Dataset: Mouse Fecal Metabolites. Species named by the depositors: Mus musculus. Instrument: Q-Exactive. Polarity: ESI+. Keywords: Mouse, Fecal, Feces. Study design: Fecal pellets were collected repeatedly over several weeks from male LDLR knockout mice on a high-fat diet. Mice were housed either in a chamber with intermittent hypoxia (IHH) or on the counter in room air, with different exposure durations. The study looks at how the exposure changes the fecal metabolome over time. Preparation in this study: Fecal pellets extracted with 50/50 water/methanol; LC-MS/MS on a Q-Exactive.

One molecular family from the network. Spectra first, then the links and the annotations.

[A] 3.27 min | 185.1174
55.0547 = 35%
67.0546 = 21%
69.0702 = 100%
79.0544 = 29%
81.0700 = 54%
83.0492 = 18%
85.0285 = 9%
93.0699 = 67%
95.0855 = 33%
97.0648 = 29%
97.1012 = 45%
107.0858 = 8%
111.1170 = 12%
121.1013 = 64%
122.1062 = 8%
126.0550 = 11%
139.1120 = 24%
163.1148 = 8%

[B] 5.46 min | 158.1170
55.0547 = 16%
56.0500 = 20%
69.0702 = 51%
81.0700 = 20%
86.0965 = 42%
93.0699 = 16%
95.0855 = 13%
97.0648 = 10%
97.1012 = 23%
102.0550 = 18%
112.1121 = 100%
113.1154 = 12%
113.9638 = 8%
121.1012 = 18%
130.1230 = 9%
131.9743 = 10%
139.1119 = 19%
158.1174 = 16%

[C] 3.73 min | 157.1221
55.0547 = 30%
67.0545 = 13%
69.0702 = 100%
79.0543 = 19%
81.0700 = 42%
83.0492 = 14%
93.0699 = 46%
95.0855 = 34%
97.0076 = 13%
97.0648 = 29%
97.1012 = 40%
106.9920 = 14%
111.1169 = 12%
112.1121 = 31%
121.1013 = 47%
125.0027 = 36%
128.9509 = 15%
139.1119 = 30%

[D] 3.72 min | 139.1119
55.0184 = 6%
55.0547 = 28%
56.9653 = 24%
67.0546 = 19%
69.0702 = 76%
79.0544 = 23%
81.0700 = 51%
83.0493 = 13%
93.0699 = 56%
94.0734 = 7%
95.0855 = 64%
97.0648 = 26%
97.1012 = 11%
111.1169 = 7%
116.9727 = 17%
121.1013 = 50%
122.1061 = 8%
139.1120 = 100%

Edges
A - C: 27.9953 (+CO)
C - D: 18.0102 (+H2O)
B - C: 0.9949 (+N -CH)

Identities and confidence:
C: [M+H]+, C9H16O2, C(CC)CCC(O)C=CC=O, 4S-Hydroxy-2E-nonenal [level 2]. Compound class: Lipids and lipid-like molecules > Fatty Acyls.
A: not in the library; C10H16O3 as [M+H]+, related to C by +CO.
D: Composition C9H15O+; not identified further. Possibly formed in the source. May be an in-source fragment of C.
B: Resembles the [M+H]+ spectrum of 4S-Hydroxy-2E-nonenal (CCCCCC(O)C=CC=O, m/z 157.1223); the precursor differs by +N -CH. So [M+H]+ of C8H15NO2. The scaffold is a hypothesis.
